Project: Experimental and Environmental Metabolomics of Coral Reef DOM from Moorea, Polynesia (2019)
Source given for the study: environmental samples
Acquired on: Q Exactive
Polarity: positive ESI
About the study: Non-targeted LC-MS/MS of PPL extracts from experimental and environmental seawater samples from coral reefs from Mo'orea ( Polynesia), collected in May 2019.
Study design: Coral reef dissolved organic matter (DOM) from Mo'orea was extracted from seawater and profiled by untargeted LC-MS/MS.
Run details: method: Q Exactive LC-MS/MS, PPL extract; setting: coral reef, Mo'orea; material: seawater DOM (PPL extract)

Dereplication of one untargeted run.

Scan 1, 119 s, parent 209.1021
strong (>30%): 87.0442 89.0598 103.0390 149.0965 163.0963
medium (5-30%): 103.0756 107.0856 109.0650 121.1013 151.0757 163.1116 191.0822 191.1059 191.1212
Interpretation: The ion is C8H17O6+.
Assigned peaks: 163.0963 = C7H15O4+ (CH2O2 lost); 109.0650 = C7H9O+; 103.0756 = C5H11O2+; 103.0390 = C4H7O3+; 89.0598 = C4H9O2+; 87.0442 = C4H7O2+

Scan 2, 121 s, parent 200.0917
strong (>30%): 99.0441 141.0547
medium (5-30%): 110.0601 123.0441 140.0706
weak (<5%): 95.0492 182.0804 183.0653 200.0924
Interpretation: The ion is C9H14NO4+.
Assigned peaks: 200.0924 = C9H14NO4+ (precursor); 141.0547 = C7H9O3+ (C2H5NO lost); 140.0706 = C7H10NO2+ (C2H4O2 lost); 123.0441 = C7H7O2+ (C2H7NO2 lost); 110.0601 = C6H8NO+ (C3H6O3 lost); 99.0441 = C5H7O2+

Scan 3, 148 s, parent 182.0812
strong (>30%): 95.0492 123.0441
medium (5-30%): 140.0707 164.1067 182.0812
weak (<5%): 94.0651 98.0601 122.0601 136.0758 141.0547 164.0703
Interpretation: The ion is C9H12NO3+.
Assigned peaks: 182.0812 = C9H12NO3+ (precursor); 141.0547 = C7H9O3+ (C2H3N lost); 140.0707 = C7H10NO2+ (C2H2O lost); 123.0441 = C7H7O2+ (C2H5NO lost); 95.0492 = C6H7O+ (C3H5NO2 lost)

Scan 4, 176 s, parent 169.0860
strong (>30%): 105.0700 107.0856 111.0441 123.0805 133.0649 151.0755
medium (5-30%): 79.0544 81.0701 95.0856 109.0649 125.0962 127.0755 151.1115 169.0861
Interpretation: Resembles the [M+H]+ spectrum of Terrein (CC=CC1=CC(=O)C(O)C1O, m/z 155.0703); the precursor differs by +CH2. 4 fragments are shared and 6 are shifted. Ion C9H13O3+, neutral C9H12O3. Treat the relationship as a lead only.
Assigned peaks: 169.0861 = C9H13O3+ (precursor); 151.0755 = C9H11O2+ (H2O lost); 133.0649 = C9H9O+ (2 H2O lost); 127.0755 = C7H11O2+ (C2H2O lost); 123.0805 = C8H11O+ (CH2O2 lost); 111.0441 = C6H7O2+ (C3H6O lost); 109.0649 = C7H9O+ (C2H4O2 lost); 107.0856 = C8H11+ (CH2O3 lost); 105.0700 = C8H9+ (CH2O2 + H2O lost); 95.0856 = C7H11+ (C2H2O3 lost); 81.0701 = C6H9+ (C3H4O3 lost); 79.0544 = C6H7+ (C3H6O3 lost)

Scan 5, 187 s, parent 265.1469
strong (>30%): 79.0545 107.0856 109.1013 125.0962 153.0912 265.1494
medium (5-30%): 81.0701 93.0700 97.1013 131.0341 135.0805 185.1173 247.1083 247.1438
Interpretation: Unassigned.

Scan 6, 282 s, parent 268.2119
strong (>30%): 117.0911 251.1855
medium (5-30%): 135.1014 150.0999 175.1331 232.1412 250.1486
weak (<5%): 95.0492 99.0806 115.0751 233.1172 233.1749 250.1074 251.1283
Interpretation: C12H30NO5+; most likely C12H26O5 as [M+NH4]+. No structure assigned.
Assigned peaks: 251.1855 = C12H27O5+ (NH3 lost); 175.1331 = C9H19O3+ (C3H11NO2 lost); 135.1014 = C6H15O3+; 117.0911 = C6H13O2+; 115.0751 = C6H11O2+; 99.0806 = C6H11O+
Candidates for C12H26O5 [M+NH4]+, with the chance of each: 3-[3-[3-(3-hydroxypropoxy)propoxy]propoxy]propan-1-ol, OCCCOCCCOCCCOCCCO 0.22; CC(O)COCC(C)OC(C)COCC(C)O 0.10; CC(O)COC(C)COCC(C)OCC(C)O 0.03; not listed 0.65

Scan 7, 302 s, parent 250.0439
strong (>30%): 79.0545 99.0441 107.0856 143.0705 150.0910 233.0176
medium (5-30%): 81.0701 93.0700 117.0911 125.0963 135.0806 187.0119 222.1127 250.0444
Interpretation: C9H17BrNO2+; most likely C9H13BrO2 as [M+NH4]+. No structure assigned.
Assigned peaks: 250.0444 = C9H17BrNO2+ (precursor); 233.0176 = C9H14BrO2+ (NH3 lost); 187.0119 = C8H12Br+ (CH5NO2 lost); 135.0806 = C9H11O+; 125.0963 = C8H13O+; 117.0911 = C6H13O2+; 107.0856 = C8H11+; 99.0441 = C5H7O2+; 93.0700 = C7H9+; 81.0701 = C6H9+; 79.0545 = C6H7+

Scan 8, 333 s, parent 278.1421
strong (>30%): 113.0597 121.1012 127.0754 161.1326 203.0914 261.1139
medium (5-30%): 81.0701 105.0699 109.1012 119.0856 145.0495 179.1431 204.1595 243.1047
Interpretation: C12H24NO4S+; most likely C12H20O4S as [M+NH4]+. No structure assigned.
Assigned peaks: 243.1047 = C12H19O3S+ (H2O + NH3 lost); 204.1595 = C10H22NO3+ (C2H2OS lost); 179.1431 = C12H19O+ (H5NO3S lost); 145.0495 = C6H9O4+; 127.0754 = C7H11O2+; 121.1012 = C9H13+; 119.0856 = C9H11+; 113.0597 = C6H9O2+; 109.1012 = C8H13+; 105.0699 = C8H9+; 81.0701 = C6H9+

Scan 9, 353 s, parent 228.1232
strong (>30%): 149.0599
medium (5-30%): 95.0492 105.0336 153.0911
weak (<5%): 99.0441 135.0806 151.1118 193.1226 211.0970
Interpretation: The ion is C11H18NO4+.
Assigned peaks: 153.0911 = C9H13O2+ (C2H5NO2 lost); 149.0599 = C9H9O2+ (C2H9NO2 lost); 105.0336 = C7H5O+; 99.0441 = C5H7O2+; 95.0492 = C6H7O+

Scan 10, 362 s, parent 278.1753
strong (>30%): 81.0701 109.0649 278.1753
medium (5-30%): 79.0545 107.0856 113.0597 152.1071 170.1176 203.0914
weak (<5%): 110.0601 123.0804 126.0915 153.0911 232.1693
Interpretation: The ion is C16H24NO3+.
Assigned peaks: 278.1753 = C16H24NO3+ (precursor); 170.1176 = C9H16NO2+; 153.0911 = C9H13O2+; 152.1071 = C9H14NO+; 126.0915 = C7H12NO+; 113.0597 = C6H9O2+; 110.0601 = C6H8NO+; 109.0649 = C7H9O+; 107.0856 = C8H11+; 81.0701 = C6H9+; 79.0545 = C6H7+

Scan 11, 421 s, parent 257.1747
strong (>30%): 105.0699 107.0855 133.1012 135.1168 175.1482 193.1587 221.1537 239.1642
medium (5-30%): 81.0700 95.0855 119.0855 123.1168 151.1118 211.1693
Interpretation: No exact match. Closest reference: Dodecanedioic acid, O=C(O)CCCCCCCCCCC(=O)O ([M+H]+ 231.1591), shifted by +26.0157 (+C2H2). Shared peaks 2, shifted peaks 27. So [M+H]+ of C14H24O4. The scaffold is a hypothesis.
Assigned peaks: 239.1642 = C14H23O3+ (H2O lost); 221.1537 = C14H21O2+ (2 H2O lost); 211.1693 = C13H23O2+ (CH2O2 lost); 193.1587 = C13H21O+ (CH2O2 + H2O lost); 175.1482 = C13H19+ (CH6O4 lost); 151.1118 = C10H15O+; 135.1168 = C10H15+; 133.1012 = C10H13+; 123.1168 = C9H15+; 119.0855 = C9H11+; 107.0855 = C8H11+; 105.0699 = C8H9+; 95.0855 = C7H11+; 81.0700 = C6H9+

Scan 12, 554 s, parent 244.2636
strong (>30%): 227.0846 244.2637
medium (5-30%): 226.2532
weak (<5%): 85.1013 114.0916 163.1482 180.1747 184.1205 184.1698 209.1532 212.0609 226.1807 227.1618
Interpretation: No annotation.

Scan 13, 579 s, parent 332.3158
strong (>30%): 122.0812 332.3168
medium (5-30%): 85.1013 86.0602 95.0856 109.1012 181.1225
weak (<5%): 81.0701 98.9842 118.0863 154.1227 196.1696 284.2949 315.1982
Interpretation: Tentative composition C19H42NO3+.
Assigned peaks: 332.3168 = C19H42NO3+ (precursor); 284.2949 = C18H38NO+ (CH4O2 lost); 154.1227 = C9H16NO+; 122.0812 = C4H12NO3+; 118.0863 = C5H12NO2+; 109.1012 = C8H13+; 95.0856 = C7H11+; 86.0602 = C4H8NO+; 85.1013 = C6H13+; 81.0701 = C6H9+

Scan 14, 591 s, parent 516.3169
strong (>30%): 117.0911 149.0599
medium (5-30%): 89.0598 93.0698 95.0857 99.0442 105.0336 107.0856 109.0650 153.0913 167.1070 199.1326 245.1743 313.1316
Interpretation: C26H46NO9+; most likely C26H42O9 as [M+NH4]+. No structure assigned.
Assigned peaks: 245.1743 = C13H25O4+; 199.1326 = C11H19O3+; 167.1070 = C10H15O2+; 153.0913 = C9H13O2+; 149.0599 = C9H9O2+; 117.0911 = C6H13O2+; 109.0650 = C7H9O+; 107.0856 = C8H11+; 105.0336 = C7H5O+; 99.0442 = C5H7O2+; 95.0857 = C7H11+; 93.0698 = C7H9+; 89.0598 = C4H9O2+

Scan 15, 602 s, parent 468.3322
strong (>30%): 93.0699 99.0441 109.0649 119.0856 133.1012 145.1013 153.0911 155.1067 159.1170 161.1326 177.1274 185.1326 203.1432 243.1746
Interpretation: The ion is C26H46NO6+.
Assigned peaks: 243.1746 = C17H23O+; 203.1432 = C14H19O+; 185.1326 = C14H17+; 177.1274 = C12H17O+; 161.1326 = C12H17+; 159.1170 = C12H15+; 155.1067 = C9H15O2+; 153.0911 = C9H13O2+; 145.1013 = C11H13+; 133.1012 = C10H13+; 119.0856 = C9H11+; 109.0649 = C7H9O+; 99.0441 = C5H7O2+; 93.0699 = C7H9+

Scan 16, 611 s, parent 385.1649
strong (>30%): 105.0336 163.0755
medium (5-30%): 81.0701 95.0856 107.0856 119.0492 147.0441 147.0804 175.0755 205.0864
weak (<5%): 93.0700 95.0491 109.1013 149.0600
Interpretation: The ion is C22H25O6+.
Assigned peaks: 205.0864 = C12H13O3+; 175.0755 = C11H11O2+; 163.0755 = C10H11O2+; 149.0600 = C9H9O2+; 147.0804 = C10H11O+; 147.0441 = C9H7O2+; 119.0492 = C8H7O+; 109.1013 = C8H13+; 107.0856 = C8H11+; 105.0336 = C7H5O+; 95.0856 = C7H11+; 95.0491 = C6H7O+; 93.0700 = C7H9+; 81.0701 = C6H9+

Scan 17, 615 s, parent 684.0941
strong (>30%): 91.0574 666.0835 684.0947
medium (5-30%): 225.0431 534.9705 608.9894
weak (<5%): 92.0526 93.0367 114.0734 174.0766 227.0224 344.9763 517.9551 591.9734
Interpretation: No confident match or formula.

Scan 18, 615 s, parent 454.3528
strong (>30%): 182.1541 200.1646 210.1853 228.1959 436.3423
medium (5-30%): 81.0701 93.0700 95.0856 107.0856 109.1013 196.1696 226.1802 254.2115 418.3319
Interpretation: C26H48NO5+; most likely C26H47NO5 as [M+H]+. No structure assigned.
Assigned peaks: 436.3423 = C26H46NO4+ (H2O lost); 418.3319 = C26H44NO3+ (2 H2O lost); 254.2115 = C15H28NO2+; 228.1959 = C13H26NO2+; 226.1802 = C13H24NO2+; 210.1853 = C13H24NO+; 200.1646 = C11H22NO2+; 196.1696 = C12H22NO+; 182.1541 = C11H20NO+; 109.1013 = C8H13+; 107.0856 = C8H11+; 95.0856 = C7H11+; 93.0700 = C7H9+; 81.0701 = C6H9+

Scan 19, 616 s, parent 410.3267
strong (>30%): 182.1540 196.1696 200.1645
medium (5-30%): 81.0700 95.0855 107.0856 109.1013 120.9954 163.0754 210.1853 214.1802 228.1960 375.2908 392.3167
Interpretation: The ion is C24H44NO4+.
Assigned peaks: 392.3167 = C24H42NO3+ (H2O lost); 228.1960 = C13H26NO2+; 214.1802 = C12H24NO2+; 210.1853 = C13H24NO+; 200.1645 = C11H22NO2+; 196.1696 = C12H22NO+; 182.1540 = C11H20NO+; 163.0754 = C10H11O2+; 109.1013 = C8H13+; 107.0856 = C8H11+; 95.0855 = C7H11+; 81.0700 = C6H9+

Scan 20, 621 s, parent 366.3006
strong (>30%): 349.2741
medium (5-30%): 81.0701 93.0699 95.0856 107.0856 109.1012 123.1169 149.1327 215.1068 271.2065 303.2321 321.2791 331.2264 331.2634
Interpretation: The ion is C22H40NO3+.
Assigned peaks: 349.2741 = C22H37O3+ (NH3 lost); 331.2634 = C22H35O2+ (H2O + NH3 lost); 321.2791 = C21H37O2+ (CH3NO lost); 303.2321 = C20H31O2+ (C2H9NO lost); 271.2065 = C19H27O+ (C3H13NO2 lost); 149.1327 = C11H17+; 123.1169 = C9H15+; 109.1012 = C8H13+; 107.0856 = C8H11+; 95.0856 = C7H11+; 93.0699 = C7H9+; 81.0701 = C6H9+

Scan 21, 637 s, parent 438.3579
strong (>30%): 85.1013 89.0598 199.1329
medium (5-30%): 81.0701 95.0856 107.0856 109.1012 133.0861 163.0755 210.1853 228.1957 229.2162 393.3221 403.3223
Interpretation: The ion is C26H48NO4+.
Assigned peaks: 229.2162 = C14H29O2+; 228.1957 = C13H26NO2+; 210.1853 = C13H24NO+; 199.1329 = C11H19O3+; 163.0755 = C10H11O2+; 109.1012 = C8H13+; 107.0856 = C8H11+; 95.0856 = C7H11+; 85.1013 = C6H13+; 81.0701 = C6H9+

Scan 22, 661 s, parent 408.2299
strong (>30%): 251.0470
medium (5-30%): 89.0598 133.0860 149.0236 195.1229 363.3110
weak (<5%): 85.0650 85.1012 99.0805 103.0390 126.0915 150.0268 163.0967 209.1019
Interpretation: C22H35NO4P+; most likely C22H31O4P as [M+NH4]+. No structure assigned. Class: Organic phosphoric acids and derivatives.
Assigned peaks: 251.0470 = C12H12O4P+

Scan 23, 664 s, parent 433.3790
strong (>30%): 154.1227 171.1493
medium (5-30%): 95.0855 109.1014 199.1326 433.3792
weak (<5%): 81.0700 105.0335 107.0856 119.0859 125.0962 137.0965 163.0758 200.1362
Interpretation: The ion is C27H49N2O2+.
Assigned peaks: 433.3792 = C27H49N2O2+ (precursor); 171.1493 = C9H19N2O+; 163.0758 = C10H11O2+; 154.1227 = C9H16NO+; 109.1014 = C8H13+; 95.0855 = C7H11+

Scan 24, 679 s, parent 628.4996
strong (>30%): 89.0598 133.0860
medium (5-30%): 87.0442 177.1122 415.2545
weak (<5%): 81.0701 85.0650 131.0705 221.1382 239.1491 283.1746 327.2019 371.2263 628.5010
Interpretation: C32H70NO10+; most likely C32H66O10 as [M+NH4]+. No structure assigned.
Assigned peaks: 628.5010 = C32H70NO10+ (precursor); 415.2545 = C18H39O10+; 177.1122 = C8H17O4+; 133.0860 = C6H13O3+; 89.0598 = C4H9O2+; 87.0442 = C4H7O2+
Candidates for C32H66O10 [M+NH4]+, with the chance of each: CCCCCCCCCCCCCCOCCOCCOCCOCCOCCOCCOCCOCCOCCO 0.50; not listed 0.50

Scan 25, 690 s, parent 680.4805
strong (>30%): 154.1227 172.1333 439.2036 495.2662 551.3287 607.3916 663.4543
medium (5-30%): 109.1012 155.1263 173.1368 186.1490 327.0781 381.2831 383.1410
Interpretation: The ion is C42H67NO4P+. Class: Organic phosphoric acids and derivatives.
Assigned peaks: 663.4543 = C42H64O4P+ (NH3 lost); 607.3916 = C38H56O4P+ (C4H11N lost); 551.3287 = C34H48O4P+; 495.2662 = C30H40O4P+; 439.2036 = C26H32O4P+; 383.1410 = C22H24O4P+; 327.0781 = C18H16O4P+; 154.1227 = C9H16NO+; 109.1012 = C8H13+

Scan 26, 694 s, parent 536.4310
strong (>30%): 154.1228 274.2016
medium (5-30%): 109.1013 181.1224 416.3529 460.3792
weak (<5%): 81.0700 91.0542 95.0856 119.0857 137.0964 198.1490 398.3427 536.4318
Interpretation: The ion is C32H58NO5+.
Assigned peaks: 536.4318 = C32H58NO5+ (precursor); 460.3792 = C29H50NO3+ (C3H8O2 lost); 416.3529 = C27H46NO2+; 274.2016 = C14H28NO4+; 198.1490 = C11H20NO2+; 181.1224 = C11H17O2+; 154.1228 = C9H16NO+; 137.0964 = C9H13O+; 109.1013 = C8H13+

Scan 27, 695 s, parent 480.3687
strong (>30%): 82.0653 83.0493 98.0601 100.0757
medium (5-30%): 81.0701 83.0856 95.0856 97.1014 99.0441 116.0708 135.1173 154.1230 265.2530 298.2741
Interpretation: Tentative composition C28H50NO5+. This ion alone may not settle the call.
Assigned peaks: 298.2741 = C18H36NO2+; 265.2530 = C18H33O+; 154.1230 = C9H16NO+; 135.1173 = C10H15+; 116.0708 = C5H10NO2+; 100.0757 = C5H10NO+; 99.0441 = C5H7O2+; 98.0601 = C5H8NO+; 97.1014 = C7H13+; 95.0856 = C7H11+; 83.0856 = C6H11+; 83.0493 = C5H7O+; 82.0653 = C5H8N+; 81.0701 = C6H9+

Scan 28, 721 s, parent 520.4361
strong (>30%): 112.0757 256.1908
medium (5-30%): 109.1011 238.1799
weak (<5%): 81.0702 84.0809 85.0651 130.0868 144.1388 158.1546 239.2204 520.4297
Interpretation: Tentative composition C32H58NO4+.
Assigned peaks: 256.1908 = C14H26NO3+; 238.1799 = C14H24NO2+; 112.0757 = C6H10NO+; 109.1011 = C8H13+; 84.0809 = C5H10N+

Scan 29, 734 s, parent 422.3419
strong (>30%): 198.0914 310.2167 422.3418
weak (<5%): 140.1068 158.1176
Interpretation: C29H44NO+; most likely C29H43NO as [M+H]+. No structure assigned.
Assigned peaks: 422.3418 = C29H44NO+ (precursor); 310.2167 = C21H28NO+; 198.0914 = C13H12NO+

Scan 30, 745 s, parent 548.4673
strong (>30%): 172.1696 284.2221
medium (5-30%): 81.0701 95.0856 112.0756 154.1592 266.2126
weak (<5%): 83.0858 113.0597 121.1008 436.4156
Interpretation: The ion is C34H62NO4+.
Assigned peaks: 284.2221 = C16H30NO3+; 266.2126 = C16H28NO2+; 172.1696 = C10H22NO+; 154.1592 = C10H20N+; 112.0756 = C6H10NO+; 95.0856 = C7H11+; 81.0701 = C6H9+

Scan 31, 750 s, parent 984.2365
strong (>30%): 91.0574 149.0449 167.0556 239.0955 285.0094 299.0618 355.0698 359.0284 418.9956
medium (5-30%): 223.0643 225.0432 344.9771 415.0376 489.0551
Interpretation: No confident match or formula.

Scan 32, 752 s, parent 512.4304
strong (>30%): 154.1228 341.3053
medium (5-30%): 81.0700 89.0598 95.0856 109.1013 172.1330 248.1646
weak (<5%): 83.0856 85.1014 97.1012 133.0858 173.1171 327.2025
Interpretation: Tentative composition C30H58NO5+. This ion alone may not settle the call.
Assigned peaks: 341.3053 = C21H41O3+; 248.1646 = C15H22NO2+; 172.1330 = C9H18NO2+; 154.1228 = C9H16NO+; 109.1013 = C8H13+; 95.0856 = C7H11+; 85.1014 = C6H13+; 81.0700 = C6H9+

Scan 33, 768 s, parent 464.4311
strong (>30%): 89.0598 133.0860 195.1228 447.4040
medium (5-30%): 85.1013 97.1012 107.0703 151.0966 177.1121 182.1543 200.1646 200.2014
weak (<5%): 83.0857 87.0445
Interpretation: The ion is C26H58NO5+.
Assigned peaks: 447.4040 = C26H55O5+ (NH3 lost); 200.2014 = C12H26NO+; 200.1646 = C11H22NO2+; 195.1228 = C8H19O5+; 182.1543 = C11H20NO+; 151.0966 = C6H15O4+; 107.0703 = C4H11O3+; 97.1012 = C7H13+; 85.1013 = C6H13+

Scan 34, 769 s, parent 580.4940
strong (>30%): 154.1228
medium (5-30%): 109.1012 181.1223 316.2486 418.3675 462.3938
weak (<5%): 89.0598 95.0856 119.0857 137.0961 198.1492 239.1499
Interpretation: C35H66NO5+; most likely C35H65NO5 as [M+H]+. No structure assigned.
Assigned peaks: 462.3938 = C29H52NO3+; 418.3675 = C27H48NO2+; 316.2486 = C17H34NO4+; 198.1492 = C11H20NO2+; 181.1223 = C11H17O2+; 154.1228 = C9H16NO+; 109.1012 = C8H13+
Candidates for C35H65NO5 [M+H]+, with the chance of each: CCCCCCCCC=CCCCCCCCC(=O)NCC1(CC(=O)OCCOCCOCCCC)CCCCC1 (in silico) 0.17; not listed 0.83
